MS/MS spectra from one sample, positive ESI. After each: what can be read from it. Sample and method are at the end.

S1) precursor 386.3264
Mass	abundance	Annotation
386.3265	28.1	precursor
368.3159	47.8	C22H42NO3+ (H2O lost)
326.3056	100.0	C20H40NO2+ (C2H4O2 lost)
308.2949	14.7	C20H38NO+ (C2H6O3 lost)
266.2844	15.6	C18H36N+ (C4H8O4 lost)
95.0856	8.6	C7H11+
81.0699	7.7	C6H9+
67.0543	6.4	C5H7+
60.0445	9.8	C2H6NO+
Identity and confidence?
The ion is C22H44NO4+. Likely class: Carboxylic acids and derivatives.

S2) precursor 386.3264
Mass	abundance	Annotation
386.3264	39.2	precursor
368.3158	48.7	C22H42NO3+ (H2O lost)
326.3054	100.0	C20H40NO2+ (C2H4O2 lost)
308.2949	14.0	C20H38NO+ (C2H6O3 lost)
284.2948	3.5
266.2841	14.5	C18H36N+ (C4H8O4 lost)
109.1011	3.9
95.0855	7.9	C7H11+
83.0855	3.3
81.0699	6.7	C6H9+
67.0542	6.0	C5H7+
60.0444	8.0	C2H6NO+
Identity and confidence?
The ion is C22H44NO4+. Likely class: Carboxylic acids and derivatives.

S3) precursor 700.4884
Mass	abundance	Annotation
700.4886	100.0	precursor
642.4160	1.0
641.4154	17.0	C33H63NaO8P+ (C3H9N lost)
517.4229	6.2	C31H58NaO4+ (C5H14NO4P lost)
495.4413	2.9	C31H59O4+
146.9819	15.8	C2H5NaO4P+
109.1011	1.2
95.0856	1.9
86.0964	6.9	C5H12N+
85.1012	1.2
83.0857	0.8
81.0698	0.8
Identity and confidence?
PC 28:0, C36H72NO8P, [M+Na]+ (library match). (phosphatidylcholine).

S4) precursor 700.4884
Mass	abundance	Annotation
700.4883	100.0	precursor
642.4159	1.0
641.4149	18.7	C33H63NaO8P+ (C3H9N lost)
517.4223	7.0	C31H58NaO4+ (C5H14NO4P lost)
495.4399	2.8	C31H59O4+
146.9819	15.8	C2H5NaO4P+
109.1013	1.2
95.0854	1.8
86.0964	6.8	C5H12N+
85.1012	1.2
83.0856	0.8
81.0699	1.1
What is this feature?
C36H72NO8P, seen as [M+Na]+: PC 28:0. Class: phosphatidylcholine.

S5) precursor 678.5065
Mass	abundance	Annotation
678.5067	73.5	precursor
523.4725	4.5	C33H63O4+ (C3H10NO4P lost)
184.0735	100.0	C5H15NO4P+
124.9998	3.4
86.0964	7.9	C5H12N+
Which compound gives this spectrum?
Lipid: PC 28:0 (C36H72NO8P, [M+H]+).

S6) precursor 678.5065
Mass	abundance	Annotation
678.5064	70.5	precursor
184.0734	100.0	C5H15NO4P+
86.0964	5.1	C5H12N+
What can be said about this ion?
Ion C36H73NO8P+, likely [M+H]+ of C36H72NO8P; structure open. Likely class: Glycerophospholipids.

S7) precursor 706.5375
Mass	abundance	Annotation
706.5372	13.4	precursor
184.0733	100.0	C5H15NO4P+
124.9998	21.3	C2H6O4P+
86.0964	31.2	C5H12N+
Identity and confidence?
Ion C38H77NO8P+, likely [M+H]+ of C38H76NO8P; structure open.

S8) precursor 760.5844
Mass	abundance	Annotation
760.5849	78.5	precursor
184.0734	100.0	C5H15NO4P+
124.9999	3.9
86.0964	8.1	C5H12N+
What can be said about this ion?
Lipid: PC 34:1 (C42H82NO8P, [M+H]+). Only the total of carbons and double bonds is known.

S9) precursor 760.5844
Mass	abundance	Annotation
760.5847	69.0	precursor
184.0734	100.0	C5H15NO4P+
124.9999	4.1	C2H6O4P+
86.0964	8.6	C5H12N+
Identity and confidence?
Ion C42H83NO8P+, likely [M+H]+ of C42H82NO8P; structure open. Likely class: Glycerophospholipids.

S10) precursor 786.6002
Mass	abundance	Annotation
786.6002	87.1	precursor
184.0735	100.0	C5H15NO4P+
124.9998	3.6
86.0964	8.1	C5H12N+
What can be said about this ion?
The ion is C44H85NO8P+.

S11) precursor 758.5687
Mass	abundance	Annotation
758.5704	15.4	precursor
184.0734	100.0	C5H15NO4P+
124.9998	23.7	C2H6O4P+
86.0964	32.6	C5H12N+
Which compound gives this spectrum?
Lipid PC 34:2 (C42H80NO8P, [M+H]+); chains and positions are not fixed.

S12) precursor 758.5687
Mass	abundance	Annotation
758.5692	13.7	precursor
184.0734	100.0	C5H15NO4P+
124.9999	25.9	C2H6O4P+
86.0964	36.6	C5H12N+
Best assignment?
Lipid PC 34:2 (C42H80NO8P, [M+H]+); chains and positions are not fixed.

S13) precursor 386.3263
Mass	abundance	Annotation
368.3160	34.5	C22H42NO3+ (H2O lost)
326.3055	100.0	C20H40NO2+ (C2H4O2 lost)
266.2842	22.7	C18H36N+ (C4H8O4 lost)
95.0855	22.7	C7H11+
81.0697	19.2	C6H9+
70.0651	13.4	C4H8N+
67.0542	19.0	C5H7+
60.0444	57.3	C2H6NO+
Annotation?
The ion is C22H44NO4+. Likely class: Carboxylic acids and derivatives.

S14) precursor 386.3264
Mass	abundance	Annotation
386.3266	31.5	precursor
368.3158	57.9	C22H42NO3+ (H2O lost)
326.3055	100.0	C20H40NO2+ (C2H4O2 lost)
308.2949	12.9	C20H38NO+ (C2H6O3 lost)
284.2945	10.5	C18H38NO+ (C4H6O3 lost)
266.2844	19.0	C18H36N+ (C4H8O4 lost)
60.0444	22.8	C2H6NO+
Annotation?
The ion is C22H44NO4+. Likely class: Carboxylic acids and derivatives.

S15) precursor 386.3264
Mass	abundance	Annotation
386.3269	48.3	precursor
368.3161	67.9	C22H42NO3+ (H2O lost)
326.3056	100.0	C20H40NO2+ (C2H4O2 lost)
266.2845	17.8	C18H36N+ (C4H8O4 lost)
60.0445	21.9	C2H6NO+
What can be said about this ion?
The ion is C22H44NO4+.

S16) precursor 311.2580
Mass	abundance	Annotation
311.2594	53.5	precursor
279.2320	100.0	C18H31O2+ (CH4O lost)
183.1381	81.0	C11H19O2+ (C8H16O lost)
141.1275	70.5	C9H17O+ (C10H18O2 lost)
71.0856	31.2	C5H11+
57.0699	32.7	C4H9+
Annotation?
The ion is C19H35O3+.

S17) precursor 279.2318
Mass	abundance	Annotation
279.2321	100.0	precursor
261.2214	16.3	C18H29O+ (H2O lost)
153.1275	22.1	C10H17O+ (C8H14O lost)
141.1275	15.6	C9H17O+ (C9H14O lost)
135.1170	11.2	C10H15+ (C8H16O2 lost)
121.1012	11.1	C9H13+ (C9H18O2 lost)
109.1012	11.7	C8H13+ (C10H18O2 lost)
95.0855	16.3	C7H11+ (C11H20O2 lost)
83.0855	10.1	C6H11+ (C12H20O2 lost)
81.0699	20.0	C6H9+ (C12H22O2 lost)
71.0856	9.7	C5H11+
69.0699	16.1	C5H9+
67.0543	13.9	C5H7+
57.0699	11.9	C4H9+
Which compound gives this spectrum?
The ion is C18H31O2+. Likely class: Fatty Acyls. Co-elutes with S16, which gives this ion as a fragment: possibly formed in the source.

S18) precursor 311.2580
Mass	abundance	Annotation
311.2593	51.9	precursor
279.2321	100.0	C18H31O2+ (CH4O lost)
251.2373	24.9	C17H31O+ (C2H4O2 lost)
183.1381	80.4	C11H19O2+ (C8H16O lost)
141.1275	74.2	C9H17O+ (C10H18O2 lost)
81.0699	21.9	C6H9+
71.0855	30.5	C5H11+
57.0699	34.1	C4H9+
What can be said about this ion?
The ion is C19H35O3+.

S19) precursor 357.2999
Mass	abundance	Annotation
357.3011	61.5	precursor
339.2901	60.7	C21H39O3+ (H2O lost)
265.2527	100.0	C18H33O+ (C3H8O3 lost)
247.2422	56.3	C18H31+ (C3H10O4 lost)
135.1170	31.9	C10H15+
121.1013	33.0	C9H13+
Best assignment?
The ion is C21H41O4+. Likely class: Glycerolipids.

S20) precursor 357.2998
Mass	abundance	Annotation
357.3010	67.0	precursor
339.2898	59.7	C21H39O3+ (H2O lost)
283.2635	22.2	C18H35O2+ (C3H6O2 lost)
265.2528	100.0	C18H33O+ (C3H8O3 lost)
247.2422	54.0	C18H31+ (C3H10O4 lost)
135.1170	30.1	C10H15+
121.1013	35.7	C9H13+
109.1013	20.7	C8H13+
95.0855	29.4	C7H11+
83.0856	25.4	C6H11+
81.0699	22.1	C6H9+
69.0700	21.6
Annotation?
C21H40O4, [M+H]+: MG 18:1 or an isomer (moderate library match). Belongs to monoacylglycerol.

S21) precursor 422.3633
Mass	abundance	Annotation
422.3627	100.0	precursor
404.3514	4.6	C26H46NO2+ (H2O lost)
392.3524	2.3
156.1020	13.1	C8H14NO2+
138.0915	74.5	C8H12NO+
126.0914	13.8	C7H12NO+
120.0808	2.9
98.0965	3.1	C6H12N+
94.0652	12.9	C6H8N+
82.0652	6.8	C5H8N+
81.0699	2.6
Which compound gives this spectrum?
Tentative composition C26H48NO3+. This ion alone may not settle the call.

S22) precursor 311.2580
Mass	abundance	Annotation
279.2318	36.2	C18H31O2+ (CH4O lost)
183.1381	68.1	C11H19O2+ (C8H16O lost)
141.1275	53.3	C9H17O+ (C10H18O2 lost)
95.0855	46.9	C7H11+
81.0699	55.0	C6H9+
71.0855	61.9	C5H11+
67.0543	45.6	C5H7+
57.0699	100.0	C4H9+
Annotation?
The ion is C19H35O3+.

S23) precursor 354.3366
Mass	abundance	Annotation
354.3369	100.0	precursor
336.3265	12.5	C22H42NO+ (H2O lost)
319.3002	16.5	C22H39O+ (H2O + NH3 lost)
97.1012	16.6	C7H13+
95.0856	11.3	C7H11+
83.0855	15.8	C6H11+
69.0699	14.1	C5H9+
Best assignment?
The ion is C22H44NO2+.

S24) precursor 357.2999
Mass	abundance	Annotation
357.2999	100.0	precursor
340.2926	9.0
339.2893	39.2	C21H39O3+ (H2O lost)
312.2614	19.5
311.2580	90.9	C19H35O3+ (C2H6O lost)
279.2318	9.3	C18H31O2+ (C3H10O2 lost)
266.2559	3.3
265.2526	16.0	C18H33O+ (C3H8O3 lost)
Best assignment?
The ion is C21H41O4+.

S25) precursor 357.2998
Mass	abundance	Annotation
357.3003	56.9	precursor
339.2897	57.6	C21H39O3+ (H2O lost)
265.2527	100.0	C18H33O+ (C3H8O3 lost)
247.2422	55.1	C18H31+ (C3H10O4 lost)
135.1169	28.2	C10H15+
121.1013	33.5	C9H13+
95.0855	22.7	C7H11+
81.0699	22.3	C6H9+
Which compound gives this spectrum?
Level 3: C21H40O4 | [M+H]+ | MG 18:1 or isomer.

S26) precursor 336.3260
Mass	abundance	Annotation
336.3263	81.4	precursor
319.2993	84.4	C22H39O+ (NH3 lost)
95.0855	93.2	C7H11+
81.0698	100.0	C6H9+
69.0699	97.5	C5H9+
55.0542	95.4	C4H7+
Identity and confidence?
The ion is C22H42NO+.

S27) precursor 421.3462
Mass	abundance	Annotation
421.3470	100.0	precursor
107.0855	42.9	C8H11+
95.0855	45.6	C7H11+
93.0698	41.2	C7H9+
81.0699	50.9	C6H9+
What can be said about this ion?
The ion is C30H45O+.

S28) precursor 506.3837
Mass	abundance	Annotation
506.3829	100.0	precursor
135.1170	71.0	C10H15+
109.1011	72.6	C8H13+
107.0855	98.3	C8H11+
95.0856	76.4	C7H11+
93.0700	68.7	C7H9+
81.0699	81.7	C6H9+
Annotation?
The ion is C30H52NO5+.

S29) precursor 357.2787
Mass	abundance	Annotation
357.2769	100.0	precursor
339.2647	22.3
109.1012	21.3	C8H13+
107.0856	21.9	C8H11+
95.0855	24.2	C7H11+
81.0698	22.0	C6H9+
Annotation?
The ion is C24H37O2+.
Structure candidates for C24H36O2 [M+H]+, most likely first: 5beta-Chola-7,9(11)-dien-24-oic Acid, CC(CCC(=O)O)C1CCC2C3=CCC4CCCCC4(C)C3=CCC21C, p=0.06; CC1(C)CCCC2(C)C3CCC4(C)C(CC=C5COC(O)C54)C3=CCC12, p=0.04; none of these, p=0.90

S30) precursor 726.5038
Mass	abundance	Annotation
726.5042	100.0	precursor
668.4338	1.2
667.4307	18.7	C35H65NaO8P+ (C3H9N lost)
543.4380	8.5	C33H60NaO4+ (C5H14NO4P lost)
521.4570	2.5	C33H61O4+
146.9819	14.8	C2H5NaO4P+
109.1012	1.3	C8H13+
95.0855	1.7	C7H11+
86.0964	6.3	C5H12N+
85.1017	0.6
83.0856	0.9	C6H11+
81.0701	0.9	C6H9+
Identity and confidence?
Lipid PC 30:1 (C38H74NO8P, [M+Na]+); chains and positions are not fixed.

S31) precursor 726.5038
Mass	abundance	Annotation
726.5045	100.0	precursor
668.4352	1.5
667.4312	18.5	C35H65NaO8P+ (C3H9N lost)
544.4398	0.6
543.4378	8.1	C33H60NaO4+ (C5H14NO4P lost)
521.4564	3.0	C33H61O4+
146.9819	15.0	C2H5NaO4P+
109.1013	1.3	C8H13+
95.0857	1.8	C7H11+
86.0965	6.9	C5H12N+
85.1011	0.6
83.0854	0.9	C6H11+
81.0699	1.0	C6H9+
Which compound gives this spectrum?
Lipid PC 30:1 (C38H74NO8P, [M+Na]+); chains and positions are not fixed.

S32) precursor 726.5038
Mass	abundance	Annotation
726.5046	100.0	precursor
668.4337	1.4
667.4312	18.7	C35H65NaO8P+ (C3H9N lost)
543.4384	9.9	C33H60NaO4+ (C5H14NO4P lost)
521.4567	2.5	C33H61O4+
146.9820	14.1	C2H5NaO4P+
95.0856	1.9	C7H11+
86.0965	7.2	C5H12N+
What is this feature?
Lipid PC 30:1 (C38H74NO8P, [M+Na]+); chains and positions are not fixed.

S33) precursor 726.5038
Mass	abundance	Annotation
726.5043	100.0	precursor
667.4310	21.3	C35H65NaO8P+ (C3H9N lost)
543.4383	10.6	C33H60NaO4+ (C5H14NO4P lost)
146.9819	16.5	C2H5NaO4P+
86.0964	7.3	C5H12N+
Which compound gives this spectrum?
Lipid PC 30:1 (C38H74NO8P, [M+Na]+); chains and positions are not fixed.
